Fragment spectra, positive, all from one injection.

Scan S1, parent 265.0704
1) m/z = 135.080 | relInt = 90 | assignment = C9H11O+ (C4H2O5 lost)
2) m/z = 139.075 | relInt = 419
3) m/z = 145.065 | relInt = 172 | assignment = C10H9O+ (C3H4O5 lost)
4) m/z = 151.075 | relInt = 93 | assignment = C9H11O2+ (C4H2O4 lost)
5) m/z = 159.080 | relInt = 166 | assignment = C11H11O+ (C2H2O5 lost)
6) m/z = 163.039 | relInt = 217 | assignment = C9H7O3+ (C4H6O3 lost)
7) m/z = 167.070 | relInt = 344 | assignment = C9H11O3+ (C4H2O3 lost)
8) m/z = 173.059 | relInt = 161 | assignment = C11H9O2+ (C2H4O4 lost)
9) m/z = 175.075 | relInt = 180 | assignment = C11H11O2+ (C2H2O4 lost)
10) m/z = 177.091 | relInt = 411 | assignment = C11H13O2+ (C2O4 lost)
11) m/z = 178.062 | relInt = 196 | assignment = C10H10O3+•
12) m/z = 191.070 | relInt = 192 | assignment = C11H11O3+ (C2H2O3 lost)
13) m/z = 195.065 | relInt = 1000 | assignment = C10H11O4+ (C3H2O2 lost)
14) m/z = 205.086 | relInt = 201
Call: Best ion formula, uncertain: C13H13O6+. Confidence 0.81. It comes off at 7.9 min.

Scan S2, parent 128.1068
1) m/z = 55.054 | relInt = 640 | assignment = C4H7+ (C3H7NO lost)
2) m/z = 59.049 | relInt = 60 | assignment = C3H7O+ (C4H7N lost)
3) m/z = 69.033 | relInt = 163 | assignment = C4H5O+ (C3H9N lost)
4) m/z = 69.070 | relInt = 437 | assignment = C5H9+ (C2H5NO lost)
5) m/z = 71.049 | relInt = 211 | assignment = C4H7O+ (C3H7N lost)
6) m/z = 73.065 | relInt = 106 | assignment = C4H9O+ (C3H5N lost)
7) m/z = 81.070 | relInt = 149 | assignment = C6H9+ (CH5NO lost)
8) m/z = 83.049 | relInt = 60 | assignment = C5H7O+ (C2H7N lost)
9) m/z = 83.085 | relInt = 1000 | assignment = C6H11+ (CH3NO lost)
10) m/z = 101.059 | relInt = 112
11) m/z = 109.101 | relInt = 138
12) m/z = 111.044 | relInt = 50
13) m/z = 111.080 | relInt = 162 | assignment = C7H11O+ (NH3 lost)
14) m/z = 128.107 | relInt = 843 | assignment = C7H14NO+ precursor
Call: Composition C7H14NO+; not identified further. Confidence 0.99. It comes off at 7.9 min.

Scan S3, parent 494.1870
1) m/z = 57.034 | relInt = 125 | assignment = C3H5O+
2) m/z = 71.049 | relInt = 740 | assignment = C4H7O+
3) m/z = 83.049 | relInt = 71 | assignment = C5H7O+
4) m/z = 85.028 | relInt = 1000 | assignment = C4H5O2+
5) m/z = 97.028 | relInt = 211 | assignment = C5H5O2+
6) m/z = 111.044 | relInt = 32
7) m/z = 129.054 | relInt = 311 | assignment = C6H9O3+
8) m/z = 137.023 | relInt = 71 | assignment = C7H5O3+
9) m/z = 137.059 | relInt = 33
10) m/z = 153.018 | relInt = 140 | assignment = C7H5O4+
11) m/z = 169.049 | relInt = 354 | assignment = C8H9O4+
12) m/z = 181.050 | relInt = 43 | assignment = C9H9O4+
13) m/z = 454.769 | relInt = 32
14) m/z = 489.184 | relInt = 34
Call: C20H32NO13+; most likely C20H28O13 as [M+NH4]+. No structure assigned. Confidence 0.97. It comes off at 7.9 min.

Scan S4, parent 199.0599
1) m/z = 77.038 | relInt = 35 | assignment = C6H5+ phenyl
2) m/z = 95.049 | relInt = 205 | assignment = C6H7O+ (C3H4O4 lost)
3) m/z = 123.044 | relInt = 92 | assignment = C7H7O2+ (C2H4O3 lost)
4) m/z = 140.047 | relInt = 1000 | assignment = C7H8O3+•
5) m/z = 141.050 | relInt = 49
6) m/z = 155.070 | relInt = 167 | assignment = C8H11O3+ (CO2 lost)
7) m/z = 181.049 | relInt = 52 | assignment = C9H9O4+ (H2O lost)
8) m/z = 184.073 | relInt = 42
Call: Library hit: Syringic acid; C9H10O5; [M+H]+; COc1cc(C(=O)O)cc(OC)c1O. (Benzenoids / Benzene and substituted derivatives). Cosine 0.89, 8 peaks. It comes off at 8.1 min.

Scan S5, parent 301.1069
1) m/z = 85.028 | relInt = 377 | assignment = C4H5O2+
2) m/z = 91.054 | relInt = 226 | assignment = C7H7+
3) m/z = 137.060 | relInt = 302 | assignment = C8H9O2+ (C9H8O3 lost)
4) m/z = 163.075 | relInt = 224 | assignment = C10H11O2+ (C7H6O3 lost)
5) m/z = 167.070 | relInt = 1000 | assignment = C9H11O3+ (C8H6O2 lost)
6) m/z = 181.064 | relInt = 280 | assignment = C13H9O+ (C4H8O4 lost)
7) m/z = 195.065 | relInt = 808 | assignment = C10H11O4+ (C7H6O lost)
8) m/z = 195.081 | relInt = 216 | assignment = C14H11O+ (C3H6O4 lost)
9) m/z = 196.068 | relInt = 241
10) m/z = 213.090 | relInt = 356 | assignment = C14H13O2+ (C3H4O3 lost)
11) m/z = 227.070 | relInt = 442 | assignment = C14H11O3+ (C3H6O2 lost)
12) m/z = 241.085 | relInt = 373 | assignment = C15H13O3+ (C2H4O2 lost)
13) m/z = 269.081 | relInt = 233 | assignment = C16H13O4+ (CH4O lost)
14) m/z = 301.106 | relInt = 413 | assignment = C17H17O5+ precursor
Call: Composition C17H17O5+; not identified further. Confidence 1.00. It comes off at 7.9 min.

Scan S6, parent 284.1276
1) m/z = 93.070 | relInt = 37
2) m/z = 120.081 | relInt = 94 | assignment = C8H10N+ (C9H8O3 lost)
3) m/z = 121.065 | relInt = 1000 | assignment = C8H9O+ (C9H9NO2 lost)
4) m/z = 122.068 | relInt = 52
5) m/z = 131.049 | relInt = 30
6) m/z = 164.070 | relInt = 544 | assignment = C9H10NO2+ (C8H8O lost)
7) m/z = 165.073 | relInt = 39
8) m/z = 225.090 | relInt = 40
9) m/z = 253.085 | relInt = 78 | assignment = C16H13O3+ (CH5N lost)
10) m/z = 284.128 | relInt = 687 | assignment = C17H18NO3+ precursor
Call: Composition C17H18NO3+; not identified further. Confidence 1.00. It comes off at 8.1 min.

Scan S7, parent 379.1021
1) m/z = 123.044 | relInt = 157 | assignment = C7H7O2+
2) m/z = 151.039 | relInt = 36
3) m/z = 153.018 | relInt = 48 | assignment = C7H5O4+
4) m/z = 163.039 | relInt = 43 | assignment = C9H7O3+
5) m/z = 165.055 | relInt = 38
6) m/z = 167.070 | relInt = 1000 | assignment = C9H11O3+
7) m/z = 179.034 | relInt = 176 | assignment = C9H7O4+
8) m/z = 193.050 | relInt = 48 | assignment = C10H9O4+ (C8H10O5 lost)
9) m/z = 207.029 | relInt = 480 | assignment = C10H7O5+ (C8H12O4 lost)
Call: C18H19O9+; most likely C18H18O9 as [M+H]+. No structure assigned. Confidence 0.98. It comes off at 7.9 min.

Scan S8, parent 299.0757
1) m/z = 69.033 | relInt = 63 | assignment = C4H5O+
2) m/z = 83.049 | relInt = 167 | assignment = C5H7O+
3) m/z = 131.049 | relInt = 90 | assignment = C9H7O+ (C4H8O7 lost)
4) m/z = 136.061 | relInt = 72
5) m/z = 151.075 | relInt = 49 | assignment = C9H11O2+ (C4H4O6 lost)
6) m/z = 153.018 | relInt = 1000 | assignment = C7H5O4+ (C6H10O4 lost)
7) m/z = 163.076 | relInt = 343 | assignment = C10H11O2+ (C3H4O6 lost)
8) m/z = 164.083 | relInt = 68
9) m/z = 165.091 | relInt = 58 | assignment = C10H13O2+ (C3H2O6 lost)
10) m/z = 178.063 | relInt = 215 | assignment = C10H10O3+•
11) m/z = 181.050 | relInt = 60 | assignment = C9H9O4+ (C4H6O4 lost)
12) m/z = 195.065 | relInt = 294 | assignment = C10H11O4+ (C3H4O4 lost)
13) m/z = 235.096 | relInt = 221
14) m/z = 284.066 | relInt = 76
Call: Best ion formula, uncertain: C13H15O8+. Confidence 0.64. It comes off at 8.0 min.
Chance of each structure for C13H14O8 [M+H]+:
O=C(OC1COC2C(O)COC12)c1cc(O)c(O)c(O)c1, p=33%
something else, p=67%

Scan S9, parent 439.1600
1) m/z = 77.038 | relInt = 96 | assignment = C6H5+
2) m/z = 95.049 | relInt = 340 | assignment = C6H7O+
3) m/z = 123.044 | relInt = 427 | assignment = C7H7O2+
4) m/z = 140.046 | relInt = 97
5) m/z = 151.039 | relInt = 287 | assignment = C8H7O3+
6) m/z = 155.070 | relInt = 806 | assignment = C8H11O3+
7) m/z = 167.070 | relInt = 809 | assignment = C9H11O3+
8) m/z = 178.062 | relInt = 43
9) m/z = 179.070 | relInt = 108 | assignment = C10H11O3+
10) m/z = 183.065 | relInt = 1000 | assignment = C9H11O4+
11) m/z = 195.065 | relInt = 105 | assignment = C10H11O4+
12) m/z = 203.070 | relInt = 102 | assignment = C12H11O3+
13) m/z = 225.076 | relInt = 98 | assignment = C11H13O5+
14) m/z = 339.122 | relInt = 43 | assignment = C20H19O5+ (CH8O5 lost)
Call: C21H27O10+; most likely C21H26O10 as [M+H]+. No structure assigned. Confidence 0.97. It comes off at 8.0 min.
Chance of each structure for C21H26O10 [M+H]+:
COc1cc(C(O)C(CO)Oc2c(OC)cc(C(=O)CO)cc2OC)cc(OC)c1O (in silico), p=19%
something else, p=81%

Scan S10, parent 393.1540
1) m/z = 73.028 | relInt = 250 | assignment = C3H5O2+
2) m/z = 93.033 | relInt = 47 | assignment = C6H5O+
3) m/z = 110.036 | relInt = 52
4) m/z = 125.059 | relInt = 951 | assignment = C7H9O2+
5) m/z = 126.063 | relInt = 43
6) m/z = 137.060 | relInt = 129 | assignment = C8H9O2+
7) m/z = 147.044 | relInt = 40
8) m/z = 149.023 | relInt = 90 | assignment = C8H5O3+
9) m/z = 149.059 | relInt = 40
10) m/z = 151.039 | relInt = 1000 | assignment = C8H7O3+
11) m/z = 151.075 | relInt = 47 | assignment = C9H11O2+
12) m/z = 152.042 | relInt = 44
13) m/z = 179.070 | relInt = 703 | assignment = C10H11O3+
14) m/z = 197.081 | relInt = 554 | assignment = C10H13O4+ (C10H12O4 lost)
Call: Composition C20H25O8+; not identified further. Class: Organooxygen compounds. Confidence 1.00. It comes off at 8.1 min.

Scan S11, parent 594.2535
1) m/z = 137.060 | relInt = 74 | assignment = C8H9O2+
2) m/z = 161.060 | relInt = 37
3) m/z = 165.055 | relInt = 40
4) m/z = 167.070 | relInt = 372 | assignment = C9H11O3+
5) m/z = 177.055 | relInt = 68 | assignment = C10H9O3+
6) m/z = 191.070 | relInt = 64 | assignment = C11H11O3+
7) m/z = 197.080 | relInt = 82 | assignment = C10H13O4+
8) m/z = 209.081 | relInt = 41 | assignment = C11H13O4+
9) m/z = 241.085 | relInt = 32
10) m/z = 295.097 | relInt = 69 | assignment = C18H15O4+
11) m/z = 301.107 | relInt = 1000 | assignment = C17H17O5+
12) m/z = 302.111 | relInt = 78
13) m/z = 315.123 | relInt = 49 | assignment = C18H19O5+
14) m/z = 327.122 | relInt = 120 | assignment = C19H19O5+
Call: C29H40NO12+; most likely C29H36O12 as [M+NH4]+. No structure assigned. Confidence 0.98. It comes off at 7.9 min.

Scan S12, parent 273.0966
1) m/z = 95.049 | relInt = 160 | assignment = C6H7O+ (C6H10O6 lost)
2) m/z = 123.044 | relInt = 206 | assignment = C7H7O2+ (C5H10O5 lost)
3) m/z = 140.047 | relInt = 1000 | assignment = C7H8O3+•
4) m/z = 155.070 | relInt = 706 | assignment = C8H11O3+ (C4H6O4 lost)
5) m/z = 181.049 | relInt = 292 | assignment = C9H9O4+ (C3H8O3 lost)
6) m/z = 184.036 | relInt = 581 | assignment = C8H8O5+•
7) m/z = 195.066 | relInt = 89 | assignment = C10H11O4+ (C2H6O3 lost)
8) m/z = 199.060 | relInt = 374 | assignment = C9H11O5+ (C3H6O2 lost)
Call: C12H17O7+; most likely C12H16O7 as [M+H]+. No structure assigned. Class: Benzene and substituted derivatives. Confidence 1.00. It comes off at 7.8 min.
Chance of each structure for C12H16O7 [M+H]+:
COc1cc(C(=O)O)cc(OC)c1OCC(O)CO (in silico), p=13%
2,3-dihydroxypropyl 4-hydroxy-3,5-dimethoxybenzoate, COc1cc(C(=O)OCC(O)CO)cc(OC)c1O, p=10%
COc1cc(C(=O)OC(CO)CO)cc(OC)c1O, p=10%
COc1cc(C(=O)O)cc(OC)c1OC(CO)CO (in silico), p=3%
something else, p=64%

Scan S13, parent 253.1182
1) m/z = 105.070 | relInt = 147 | assignment = C8H9+ (C4H8N2O4 lost)
2) m/z = 115.054 | relInt = 34
3) m/z = 133.065 | relInt = 335 | assignment = C9H9O+ (C3H8N2O3 lost)
4) m/z = 147.044 | relInt = 96 | assignment = C9H7O2+ (C3H10N2O2 lost)
5) m/z = 161.059 | relInt = 1000 | assignment = C10H9O2+ (C2H8N2O2 lost)
6) m/z = 162.063 | relInt = 73
7) m/z = 175.075 | relInt = 50 | assignment = C11H11O2+ (CH6N2O2 lost)
8) m/z = 179.070 | relInt = 193 | assignment = C10H11O3+ (C2H6N2O lost)
9) m/z = 187.075 | relInt = 50
10) m/z = 189.091 | relInt = 41
11) m/z = 193.086 | relInt = 397 | assignment = C11H13O3+ (CH4N2O lost)
12) m/z = 235.096 | relInt = 58
Call: Composition C12H17N2O4+; not identified further. Confidence 0.98. It comes off at 7.9 min.

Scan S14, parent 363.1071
1) m/z = 80.011 | relInt = 42
2) m/z = 90.904 | relInt = 51
3) m/z = 110.970 | relInt = 38
4) m/z = 123.044 | relInt = 748 | assignment = C7H7O2+
5) m/z = 137.060 | relInt = 83 | assignment = C8H9O2+
6) m/z = 147.044 | relInt = 231 | assignment = C9H7O2+
7) m/z = 153.055 | relInt = 54 | assignment = C8H9O3+
8) m/z = 161.060 | relInt = 190 | assignment = C10H9O2+
9) m/z = 163.039 | relInt = 473 | assignment = C9H7O3+
10) m/z = 165.054 | relInt = 220 | assignment = C9H9O3+ (C9H10O5 lost)
11) m/z = 167.070 | relInt = 1000 | assignment = C9H11O3+ (C9H8O5 lost)
12) m/z = 189.092 | relInt = 43
13) m/z = 193.050 | relInt = 423 | assignment = C10H9O4+ (C8H10O4 lost)
Call: C18H19O8+; most likely C18H18O8 as [M+H]+. No structure assigned. Confidence 0.96. It comes off at 7.8 min.

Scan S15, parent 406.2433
1) m/z = 83.049 | relInt = 128 | assignment = C5H7O+
2) m/z = 107.085 | relInt = 480 | assignment = C8H11+
3) m/z = 111.080 | relInt = 298 | assignment = C7H11O+
4) m/z = 121.101 | relInt = 166 | assignment = C9H13+
5) m/z = 127.075 | relInt = 180 | assignment = C7H11O2+
6) m/z = 133.101 | relInt = 248 | assignment = C10H13+
7) m/z = 135.117 | relInt = 381 | assignment = C10H15+
8) m/z = 153.091 | relInt = 884 | assignment = C9H13O2+
9) m/z = 163.148 | relInt = 221 | assignment = C12H19+
10) m/z = 167.070 | relInt = 619 | assignment = C9H11O3+
11) m/z = 173.132 | relInt = 176 | assignment = C13H17+
12) m/z = 191.143 | relInt = 1000 | assignment = C13H19O+
13) m/z = 203.069 | relInt = 197 | assignment = C12H11O3+
14) m/z = 209.153 | relInt = 381 | assignment = C13H21O2+ (C6H15NO6 lost)
Call: C19H36NO8+; most likely C19H32O8 as [M+NH4]+. No structure assigned. Confidence 0.95. It comes off at 7.7 min.

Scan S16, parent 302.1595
1) m/z = 69.033 | relInt = 185 | assignment = C4H5O+
2) m/z = 85.028 | relInt = 1000 | assignment = C4H5O2+
3) m/z = 97.028 | relInt = 217 | assignment = C5H5O2+
4) m/z = 105.033 | relInt = 51 | assignment = C7H5O+ (C7H19NO5 lost)
5) m/z = 109.028 | relInt = 121 | assignment = C6H5O2+ (C8H19NO4 lost)
6) m/z = 127.039 | relInt = 278 | assignment = C6H7O3+ (C8H17NO3 lost)
7) m/z = 137.059 | relInt = 430 | assignment = C8H9O2+ (C6H15NO4 lost)
8) m/z = 145.049 | relInt = 135 | assignment = C6H9O4+ (C8H15NO2 lost)
9) m/z = 153.018 | relInt = 523 | assignment = C7H5O4+ (C7H19NO2 lost)
10) m/z = 167.070 | relInt = 329 | assignment = C9H11O3+ (C5H13NO3 lost)
11) m/z = 168.074 | relInt = 50
12) m/z = 211.097 | relInt = 47 | assignment = C11H15O4+ (C3H9NO2 lost)
13) m/z = 213.091 | relInt = 47 | assignment = C14H13O2+ (H11NO4 lost)
14) m/z = 227.070 | relInt = 111
Call: C14H24NO6+; most likely C14H20O6 as [M+NH4]+. No structure assigned. Confidence 0.95. It comes off at 7.8 min.

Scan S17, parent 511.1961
1) m/z = 137.060 | relInt = 244 | assignment = C8H9O2+
2) m/z = 153.018 | relInt = 135 | assignment = C7H5O4+
3) m/z = 167.070 | relInt = 1000 | assignment = C9H11O3+
4) m/z = 168.073 | relInt = 40
5) m/z = 177.017 | relInt = 88 | assignment = C9H5O4+
6) m/z = 209.044 | relInt = 48 | assignment = C10H9O5+
7) m/z = 213.112 | relInt = 58 | assignment = C11H17O4+
8) m/z = 265.085 | relInt = 185 | assignment = C17H13O3+
9) m/z = 285.111 | relInt = 85 | assignment = C17H17O4+
10) m/z = 297.112 | relInt = 232 | assignment = C18H17O4+
11) m/z = 315.122 | relInt = 45 | assignment = C18H19O5+ (C10H12O4 lost)
Call: Best ion formula, uncertain: C28H31O9+. Confidence 0.88. It comes off at 8.1 min.

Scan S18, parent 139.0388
1) m/z = 56.965 | relInt = 210
2) m/z = 65.039 | relInt = 228 | assignment = C5H5+ (C2H2O3 lost)
3) m/z = 83.049 | relInt = 161 | assignment = C5H7O+ (C2O2 lost)
4) m/z = 93.033 | relInt = 306 | assignment = C6H5O+ (CH2O2 lost)
5) m/z = 93.070 | relInt = 141
6) m/z = 94.065 | relInt = 71
7) m/z = 95.049 | relInt = 311 | assignment = C6H7O+ (CO2 lost)
8) m/z = 95.085 | relInt = 55
9) m/z = 98.961 | relInt = 189
10) m/z = 111.044 | relInt = 618 | assignment = C6H7O2+ (CO lost)
11) m/z = 112.039 | relInt = 78
12) m/z = 121.028 | relInt = 174 | assignment = C7H5O2+ (H2O lost)
13) m/z = 121.101 | relInt = 77
14) m/z = 139.039 | relInt = 1000 | assignment = C7H7O3+ precursor
Call: Composition C7H7O3+; not identified further. Possibly formed in the source. Confidence 1.00. It comes off at 7.8 min.

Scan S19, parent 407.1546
1) m/z = 109.028 | relInt = 219 | assignment = C6H5O2+
2) m/z = 123.044 | relInt = 216 | assignment = C7H7O2+
3) m/z = 135.117 | relInt = 85 | assignment = C10H15+
4) m/z = 141.054 | relInt = 312 | assignment = C7H9O3+
5) m/z = 153.055 | relInt = 88 | assignment = C8H9O3+
6) m/z = 153.091 | relInt = 112 | assignment = C9H13O2+
7) m/z = 155.070 | relInt = 141 | assignment = C8H11O3+
8) m/z = 167.070 | relInt = 179 | assignment = C9H11O3+
9) m/z = 171.065 | relInt = 197 | assignment = C8H11O4+
10) m/z = 185.081 | relInt = 73 | assignment = C9H13O4+
11) m/z = 191.142 | relInt = 145 | assignment = C13H19O+
12) m/z = 195.065 | relInt = 558 | assignment = C10H11O4+
13) m/z = 213.075 | relInt = 1000 | assignment = C10H13O5+ (C7H14O6 lost)
14) m/z = 227.091 | relInt = 892 | assignment = C11H15O5+ (C6H12O6 lost)
Call: C17H27O11+; most likely C17H26O11 as [M+H]+. No structure assigned. Confidence 0.96. It comes off at 7.9 min.

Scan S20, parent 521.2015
1) m/z = 89.060 | relInt = 92 | assignment = C4H9O2+
2) m/z = 103.054 | relInt = 105 | assignment = C8H7+
3) m/z = 105.070 | relInt = 32
4) m/z = 131.049 | relInt = 1000 | assignment = C9H7O+
5) m/z = 132.052 | relInt = 41
6) m/z = 133.065 | relInt = 94 | assignment = C9H9O+
7) m/z = 133.086 | relInt = 45 | assignment = C6H13O3+
8) m/z = 137.060 | relInt = 35
9) m/z = 161.059 | relInt = 160 | assignment = C10H9O2+
10) m/z = 163.075 | relInt = 139 | assignment = C10H11O2+
Call: Composition C26H33O11+; not identified further. Confidence 1.00. It comes off at 7.8 min.

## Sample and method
The study covers: Bacteria, Fungi
Mass spectrometer: Q Exactive Plus
Sample: material: wood shavings extract; method: reverse phase LC-MS/MS, Q Exactive Plus
Dataset: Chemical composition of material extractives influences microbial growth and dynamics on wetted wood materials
Keywords: metabolomics, built environment, wood
